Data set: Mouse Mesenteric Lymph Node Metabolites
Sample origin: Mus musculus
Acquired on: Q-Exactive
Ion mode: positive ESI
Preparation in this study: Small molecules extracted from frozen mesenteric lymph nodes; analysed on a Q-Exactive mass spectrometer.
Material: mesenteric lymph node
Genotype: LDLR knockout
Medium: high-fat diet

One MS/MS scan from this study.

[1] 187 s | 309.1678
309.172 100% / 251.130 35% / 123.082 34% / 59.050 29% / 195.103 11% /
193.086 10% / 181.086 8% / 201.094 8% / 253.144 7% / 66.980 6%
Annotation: No annotation.
